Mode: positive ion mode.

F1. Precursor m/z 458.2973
strong (>30%): 72.081 [C4H10N+] 86.096 [C5H12N+] 110.070 [C5H8N3+] 117.102 [C5H13N2O+] 120.080 [C8H10N+] 129.103 [C6H13N2O+] 136.076 [C8H10NO+] 145.060 [C5H9N2O3+] 194.081 [C10H12NO3+] 197.129 [C10H17N2O2+] 201.121 211.108 [C10H15N2O3+] 216.099 228.134 [C10H18N3O3+] 229.120 [C13H15N3O+•] 229.154 [C11H21N2O3+] 231.170 [C11H23N2O3+] 243.133 [C11H19N2O4+]
medium (5-30%): 70.065 [C4H8N+] 132.082 132.102 [C6H14NO2+] 157.135 171.148 [C9H19N2O+] 196.143 [C10H18N3O+] 199.182 200.140 [C9H18N3O2+] 214.154 [C10H20N3O2+] 215.139 [C10H19N2O3+]
Best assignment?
Ion C21H40N5O6+, likely [M+H]+ of C21H39N5O6; structure open. Confidence 0.93. It comes off at 3.6 min.
Ranked candidates for C21H39N5O6 [M+H]+: CC(C)CC(NC(=O)C(CCC(N)=O)NC(=O)C(N)C(C)C)C(=O)NC(C(=O)O)C(C)C (in silico): 11%; CCC(C)C(NC(=O)C(CCC(N)=O)NC(=O)C(N)C(C)C)C(=O)NC(C(=O)O)C(C)C (in silico): 3%; not listed: 86%

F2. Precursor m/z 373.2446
strong (>30%): 86.096 [C5H12N+] 157.133 [C8H17N2O+] 197.128 [C10H17N2O2+ (C7H16N2O3 lost)] 215.139 [C10H19N2O3+ (C7H14N2O2 lost)]
medium (5-30%): 84.044 [C4H6NO+] 102.056 110.071 [C5H8N3+] 129.066 [C5H9N2O2+] 132.101 [C6H14NO2+] 141.065 143.117 [C7H15N2O+] 152.108 159.090 170.116 171.113 [C8H15N2O2+] 185.131 188.070 [C11H10NO2+ (C6H23N3O3 lost)] 189.122 216.139 243.133 [C11H19N2O4+ (C6H14N2O lost)]
weak (<5%): 72.082 84.079 129.103 136.076 [C8H10NO+] 146.062 198.130 242.153 [C16H20NO+ (CH13N3O4 lost)] 245.187 [C12H25N2O3+ (C5H8N2O2 lost)]
What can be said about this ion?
Ion C17H33N4O5+, likely [M+H]+ of C17H32N4O5; structure open. Confidence 0.93. It comes off at 3.6 min.

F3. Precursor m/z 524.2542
strong (>30%): 86.096 [C5H12N+] 120.081 [C8H10N+] 217.096 [C10H11N5O+•] 245.092 262.118 [C13H16N3O3+]
medium (5-30%): 104.052 [C4H10NS+] 121.085 129.102 [C6H13N2O+] 136.077 169.099 170.092 [C7H12N3O2+] 175.087 [C10H11N2O+] 180.101 [C10H14NO2+] 187.105 199.180 [C11H23N2O+] 201.081 [C7H13N4OS+] 215.143 [C15H19O+] 217.138 218.096 227.171 229.154 [C11H21N2O3+] 233.167 [C11H25N2OS+] 234.124 [C12H16N3O2+] 243.092 263.138 [C14H19N2O3+] 300.135 300.190 301.139
What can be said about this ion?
Ion C24H38N5O6S+, likely [M+H]+ of C24H37N5O6S; structure open. Confidence 0.93. It comes off at 4.0 min.
Ranked candidates for C24H37N5O6S [M+H]+: CCC(C)C(NC(=O)C(CCSC)NC(=O)C(CC(N)=O)NC(=O)C(N)Cc1ccccc1)C(=O)O (in silico): 9%; CSCCC(NC(=O)C(CC(N)=O)NC(=O)C(N)Cc1ccccc1)C(=O)NC(CC(C)C)C(=O)O (in silico): 5%; not listed: 86%

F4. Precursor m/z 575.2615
strong (>30%): 302.150 [C16H20N3O3+]
medium (5-30%): 70.065 [C4H8N+] 187.085 [C11H11N2O+] 188.071 [C11H10NO2+] 201.124 [C9H17N2O3+] 205.096 [C11H13N2O2+] 246.124 [C15H18O3+•] 274.120 303.153 328.188
weak (<5%): 115.050 159.091 [C10H11N2+] 185.166 213.158 229.116
Best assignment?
Ion C30H35N6O6+, likely [M+H]+ of C30H34N6O6; structure open. Confidence 0.96. It comes off at 4.3 min.
Ranked candidates for C30H34N6O6 [M+H]+: NC(CO)C(=O)NC(Cc1c[nH]c2ccccc12)C(=O)N1CCCC1C(=O)NC(Cc1c[nH]c2ccccc12)C(=O)O (in silico): 18%; NC(Cc1c[nH]c2ccccc12)C(=O)NC(CO)C(=O)N1CCCC1C(=O)NC(Cc1c[nH]c2ccccc12)C(=O)O (in silico): 5%; not listed: 77%

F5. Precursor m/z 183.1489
strong (>30%): 72.080 [C4H10N+ (C6H9NO lost)]
medium (5-30%): 84.960 113.962 130.949
weak (<5%): 95.085 [C7H11+ (C3H8N2O lost)]
What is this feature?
Ion C10H19N2O+, likely [M+H]+ of C10H18N2O; structure open. Confidence 0.91. It comes off at 4.3 min.

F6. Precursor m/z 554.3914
strong (>30%): 199.180 [C11H23N2O+] 227.175 [C12H23N2O2+] 229.154 [C11H21N2O3+]
medium (5-30%): 70.066 [C4H8N+] 86.096 [C5H12N+] 120.081 [C8H10N+] 136.076 [C8H10NO+] 169.134 [C9H17N2O+] 170.135 185.163 197.127 [C10H17N2O2+] 198.128 211.146 213.157 215.140 227.122 228.180 230.155 231.114 231.171 326.244 [C17H32N3O3+] 327.137 328.223 [C16H30N3O4+]
weak (<5%): 137.059 [C8H9O2+] 180.103 183.145 261.161 329.230
Which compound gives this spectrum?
Ion C28H52N5O6+, likely [M+H]+ of C28H51N5O6; structure open. Likely class: Polypeptides. Confidence 0.93. It comes off at 4.3 min.

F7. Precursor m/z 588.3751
strong (>30%): 215.139 [C10H19N2O3+] 233.165 [C14H21N2O+] 343.166 [C19H23N2O4+]
medium (5-30%): 120.080 [C8H10N+] 216.141 261.160 [C15H21N2O2+] 344.170 466.233 467.241
weak (<5%): 70.065 [C4H8N+] 86.096 229.155 [C11H21N2O3+] 234.173
What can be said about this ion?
Ion C31H50N5O6+, likely [M+H]+ of C31H49N5O6; structure open. Confidence 0.93. It comes off at 4.6 min.
Ranked candidates for C31H49N5O6 [M+H]+: CCC(C)C(NC(=O)C(N)Cc1ccccc1)C(=O)NC(C(=O)N1CCCC1C(=O)NC(C(=O)O)C(C)C)C(C)CC (in silico): 7%; CC(C)CC(NC(=O)C(N)Cc1ccccc1)C(=O)NC(CC(C)C)C(=O)N1CCCC1C(=O)NC(C(=O)O)C(C)C (in silico): 5%; not listed: 88%

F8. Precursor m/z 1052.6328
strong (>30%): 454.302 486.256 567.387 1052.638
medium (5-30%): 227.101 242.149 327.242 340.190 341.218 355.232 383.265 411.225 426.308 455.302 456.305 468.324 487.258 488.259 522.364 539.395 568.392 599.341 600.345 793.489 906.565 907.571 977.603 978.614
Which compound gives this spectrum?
No confident match or formula. It comes off at 4.6 min.

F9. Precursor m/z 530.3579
strong (>30%): 156.077 [C6H10N3O2+] 494.338 [C30H44N3O3+ (2 H2O lost)] 512.347 [C30H46N3O4+ (H2O lost)] 530.357 [C30H48N3O5+ (precursor)]
medium (5-30%): 110.071 [C5H8N3+] 157.079 321.260 339.268 [C24H35O+ (C6H13N3O4 lost)] 447.242 465.252 483.262 495.339 513.354 [C30H47N3O4+•]
weak (<5%): 95.048 145.105 201.163 331.083 429.229 430.231 431.290 445.224 448.238 448.330 [C29H42N3O+ (CH6O4 lost)] 496.340 514.352
What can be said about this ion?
C30H47N3O5, [M+H]+: His-DCA or an isomer (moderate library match). C(CC(=O)NC(Cc1c[nH]cn1)C(=O)O)C(C)C1CCC2C3CCC4CC(O)CCC4(C)C3CC(O)C12C The isomer His-CDCA (CC(CCC(=O)NC(Cc1c[nH]cn1)C(=O)O)C1CCC2C3C(O)CC4CC(O)CCC4(C)C3CCC12C) fits about as well. It comes off at 5.0 min.

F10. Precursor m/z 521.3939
strong (>30%): 129.102 [C6H13N2O+] 147.113 [C6H15N2O2+] 485.374 [C30H49N2O3+ (2 H2O lost)] 486.378 503.385 [C30H51N2O4+ (H2O lost)] 521.394 [C30H53N2O5+ (precursor)]
medium (5-30%): 84.080 [C5H10N+] 128.070 [C6H10NO2+] 130.086 [C6H12NO2+] 135.118 148.004 149.133 [C11H17+] 159.117 [C12H15+] 229.160 231.173 321.257 322.260 339.271 340.273 467.367 487.383 502.260 504.387
weak (<5%): 148.118 199.145 281.221 297.223 505.390
Identity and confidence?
C30H52N2O5, seen as [M+H]+. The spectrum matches Lys-DCA, CC(CCC(=O)NC(CCCCN)C(=O)O)C1CCC2C3CCC4CC(O)CCC4(C)C3CC(O)C12C (MSI level 2). Could also be Lys-CDCA (CC(CCC(=O)NC(CCCCN)C(=O)O)C1CCC2C3C(O)CC4CC(O)CCC4(C)C3CCC12C). It comes off at 5.1 min.

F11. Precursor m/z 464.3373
strong (>30%): 321.256 [C24H33+ (C3H13NO5 lost)] 339.267 [C24H35O+ (C3H11NO4 lost)] 428.316 [C27H42NO3+ (2 H2O lost)] 429.320
medium (5-30%): 90.054 [C3H8NO2+] 107.085 [C8H11+] 119.086 [C9H11+] 135.116 145.101 [C11H13+] 147.119 149.131 159.117 [C12H15+] 161.131 172.094 175.149 [C13H19+] 199.148 [C15H19+] 201.161 211.146 213.164 [C16H21+] 215.178 [C16H23+] 216.179 225.167 227.180 [C17H23+] 229.160 239.180 [C18H23+] 243.174 [C17H23O+] 282.280 340.277 [C24H36O+•]
What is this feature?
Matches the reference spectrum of Ala-DCA. Formula C27H45NO5, ion [M+H]+, structure CC(NC(=O)CCC(C)C1CCC2C3CCC4CC(O)CCC4(C)C3CC(O)C12C)C(=O)O. Could also be CC(CCC(=O)N(C)CC(=O)O)C1CCC2C3CCC4CC(O)CCC4(C)C3CC(O)C12C. It comes off at 5.9 min.

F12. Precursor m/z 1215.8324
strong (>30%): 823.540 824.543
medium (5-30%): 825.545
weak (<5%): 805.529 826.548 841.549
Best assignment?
Not annotated. It comes off at 5.9 min.

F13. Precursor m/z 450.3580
strong (>30%): 85.028 [C4H5O2+] 450.358 [C27H48NO4+ (precursor)]
medium (5-30%): 69.069 [C5H9+] 81.069 [C6H9+] 95.086 [C7H11+] 109.101 [C8H13+] 121.101 [C9H13+] 123.116 [C9H15+] 133.102 [C10H13+] 135.116 [C10H15+] 137.133 [C10H17+] 144.102 [C7H14NO2+] 147.115 171.063 175.147 [C13H19+] 203.178 397.304
weak (<5%): 107.084 119.090 129.080 151.108 153.095 161.134 163.147 177.166 201.165 255.161 391.281
Which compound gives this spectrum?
Lipid: CAR 20:3 (C27H47NO4, [M+H]+). It comes off at 6.9 min.

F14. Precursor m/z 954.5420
strong (>30%): 109.028 [C6H5O2+] 169.049 [C8H9O4+] 331.102 [C14H19O9+]
medium (5-30%): 127.038 [C6H7O3+] 139.039 [C7H7O3+] 179.027 211.059 271.080 [C12H15O7+] 439.355 [C30H47O2+]
Annotation?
Ion C49H80NO17+, likely [M+NH4]+ of C49H76O17; structure open. Confidence 0.95. It comes off at 6.9 min.

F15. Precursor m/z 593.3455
strong (>30%): 397.272 593.344 [C34H50NaO7+ (precursor)]
medium (5-30%): 219.062 [C10H12NaO4+] 345.232 398.274
Best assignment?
Ion C34H50NaO7+, likely [M+Na]+ of C34H50O7; structure open. Confidence 0.95. It comes off at 7.5 min.

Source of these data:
Organism: Acinonyx jubatus
Instrument: maXis
Preparation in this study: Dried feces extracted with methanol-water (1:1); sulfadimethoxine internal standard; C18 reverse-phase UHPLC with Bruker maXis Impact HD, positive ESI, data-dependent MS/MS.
Health: healthy
Method: C18 positive ESI maXis
Treatment: original diet (Special Beef)
Material: feces
Dataset: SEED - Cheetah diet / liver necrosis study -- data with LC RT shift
